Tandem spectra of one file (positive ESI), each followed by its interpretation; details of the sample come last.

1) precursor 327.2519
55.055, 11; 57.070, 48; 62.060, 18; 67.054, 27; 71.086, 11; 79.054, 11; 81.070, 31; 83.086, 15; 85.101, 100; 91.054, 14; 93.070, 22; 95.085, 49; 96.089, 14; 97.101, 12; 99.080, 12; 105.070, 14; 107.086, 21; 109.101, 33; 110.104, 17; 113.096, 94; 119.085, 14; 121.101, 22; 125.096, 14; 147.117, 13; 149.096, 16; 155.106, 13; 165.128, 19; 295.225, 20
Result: The ion is C19H35O4+. Confidence 1.00. RT 346 s.
Annotated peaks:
- 295.225 C18H31O3+
- 165.128 C11H17O+
- 155.106 C9H15O2+
- 149.096 C10H13O+
- 147.117 C11H15+
- 125.096 C8H13O+
- 121.101 C9H13+
- 119.085 C9H11+
- 113.096 C7H13O+
- 109.101 C8H13+
- 107.086 C8H11+
- 105.070 C8H9+
- 99.080 C6H11O+
- 97.101 C7H13+
- 95.085 C7H11+
- 93.070 C7H9+
- 91.054 C7H7+
- 85.101 C6H13+
- 83.086 C6H11+
- 81.070 C6H9+
- 79.054 C6H7+
- 71.086 C5H11+
- 67.054 C5H7+
- 57.070 C4H9+
- 55.055 C4H7+

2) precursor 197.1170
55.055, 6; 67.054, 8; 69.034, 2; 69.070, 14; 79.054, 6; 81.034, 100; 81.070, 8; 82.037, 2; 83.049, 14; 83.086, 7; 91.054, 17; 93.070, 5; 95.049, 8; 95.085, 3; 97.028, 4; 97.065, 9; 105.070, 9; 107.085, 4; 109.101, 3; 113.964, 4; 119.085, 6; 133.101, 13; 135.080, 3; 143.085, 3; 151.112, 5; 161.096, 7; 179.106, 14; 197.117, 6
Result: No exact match. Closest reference: Dihydrojasmonic Acid, CCCCCC1C(=O)CCC1CC(=O)O ([M+H-H2O]+ 195.1380), shifted by +1.9793 (+O -CH2). That gives C11H17O3+. Treat the relationship as a lead only. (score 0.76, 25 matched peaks). RT 347 s.
Annotated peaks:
- 197.117 C11H17O3+ (precursor)
- 179.106 C11H15O2+
- 161.096 C11H13O+
- 151.112 C10H15O+
- 135.080 C9H11O+
- 133.101 C10H13+
- 119.085 C9H11+
- 109.101 C8H13+
- 107.085 C8H11+
- 105.070 C8H9+
- 97.065 C6H9O+
- 97.028 C5H5O2+
- 95.085 C7H11+
- 95.049 C6H7O+
- 93.070 C7H9+
- 91.054 C7H7+
- 83.086 C6H11+
- 83.049 C5H7O+
- 81.070 C6H9+
- 81.034 C5H5O+
- 79.054 C6H7+
- 69.070 C5H9+
- 69.034 C4H5O+
- 67.054 C5H7+
- 55.055 C4H7+

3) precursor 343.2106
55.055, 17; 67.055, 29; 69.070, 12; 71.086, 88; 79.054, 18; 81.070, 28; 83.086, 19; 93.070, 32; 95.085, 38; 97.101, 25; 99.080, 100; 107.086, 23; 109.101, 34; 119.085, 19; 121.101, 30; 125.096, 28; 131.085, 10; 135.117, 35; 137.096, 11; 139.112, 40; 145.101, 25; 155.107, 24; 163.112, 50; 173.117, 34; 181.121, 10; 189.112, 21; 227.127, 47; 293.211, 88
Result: The ion is C18H31O6+. Confidence 0.96. RT 347 s.
Annotated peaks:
- 227.127 C12H19O4+
- 189.112 C9H17O4+
- 181.121 C11H17O2+
- 173.117 C9H17O3+
- 163.112 C11H15O+
- 155.107 C9H15O2+
- 145.101 C11H13+
- 139.112 C9H15O+
- 137.096 C9H13O+
- 135.117 C10H15+
- 131.085 C10H11+
- 125.096 C8H13O+
- 121.101 C9H13+
- 119.085 C9H11+
- 109.101 C8H13+
- 107.086 C8H11+
- 99.080 C6H11O+
- 97.101 C7H13+
- 95.085 C7H11+
- 93.070 C7H9+
- 83.086 C6H11+
- 81.070 C6H9+
- 79.054 C6H7+
- 71.086 C5H11+
- 69.070 C5H9+
- 67.055 C5H7+
- 55.055 C4H7+

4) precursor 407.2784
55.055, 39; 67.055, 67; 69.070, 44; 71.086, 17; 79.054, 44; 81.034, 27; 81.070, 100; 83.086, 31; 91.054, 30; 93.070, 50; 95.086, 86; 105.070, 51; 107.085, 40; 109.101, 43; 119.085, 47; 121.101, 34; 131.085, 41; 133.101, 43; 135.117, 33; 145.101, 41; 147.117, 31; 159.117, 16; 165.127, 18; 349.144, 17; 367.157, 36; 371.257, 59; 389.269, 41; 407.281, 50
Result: Formula only (level 4): ion C24H39O5+; adduct uncertain. RT 347 s.
Annotated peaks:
- 407.281 C24H39O5+ (precursor)
- 389.269 C24H37O4+
- 371.257 C24H35O3+
- 165.127 C11H17O+
- 159.117 C12H15+
- 147.117 C11H15+
- 145.101 C11H13+
- 135.117 C10H15+
- 133.101 C10H13+
- 131.085 C10H11+
- 121.101 C9H13+
- 119.085 C9H11+
- 109.101 C8H13+
- 107.085 C8H11+
- 105.070 C8H9+
- 95.086 C7H11+
- 93.070 C7H9+
- 91.054 C7H7+
- 83.086 C6H11+
- 81.070 C6H9+
- 81.034 C5H5O+
- 79.054 C6H7+
- 71.086 C5H11+
- 69.070 C5H9+
- 67.055 C5H7+
- 55.055 C4H7+

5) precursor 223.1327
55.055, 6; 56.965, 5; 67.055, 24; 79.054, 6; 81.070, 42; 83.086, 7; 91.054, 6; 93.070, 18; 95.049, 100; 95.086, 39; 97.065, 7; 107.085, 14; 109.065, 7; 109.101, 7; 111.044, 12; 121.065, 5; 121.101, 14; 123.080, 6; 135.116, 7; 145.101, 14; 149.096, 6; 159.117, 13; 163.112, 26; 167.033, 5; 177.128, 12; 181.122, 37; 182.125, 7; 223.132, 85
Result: The ion is C13H19O3+. Confidence 0.99. RT 348 s.
Annotated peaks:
- 223.132 C13H19O3+ (precursor)
- 181.122 C11H17O2+
- 177.128 C12H17O+
- 163.112 C11H15O+
- 159.117 C12H15+
- 149.096 C10H13O+
- 145.101 C11H13+
- 135.116 C10H15+
- 123.080 C8H11O+
- 121.101 C9H13+
- 121.065 C8H9O+
- 111.044 C6H7O2+
- 109.101 C8H13+
- 109.065 C7H9O+
- 107.085 C8H11+
- 97.065 C6H9O+
- 95.086 C7H11+
- 95.049 C6H7O+
- 93.070 C7H9+
- 91.054 C7H7+
- 83.086 C6H11+
- 81.070 C6H9+
- 79.054 C6H7+
- 67.055 C5H7+
- 55.055 C4H7+

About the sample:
Source given for the study: C57BL/6N
MS platform: Q Exactive
Study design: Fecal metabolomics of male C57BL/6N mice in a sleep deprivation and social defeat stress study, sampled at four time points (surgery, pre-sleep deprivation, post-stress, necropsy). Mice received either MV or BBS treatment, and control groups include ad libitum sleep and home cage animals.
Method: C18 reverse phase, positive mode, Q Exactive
Time: surgery
Material: control food
Latitude and longitude as deposited: 42.06 N, 87.67 W
Extract: methanol-water (1:1)
Data set: ONR Primary - Stool
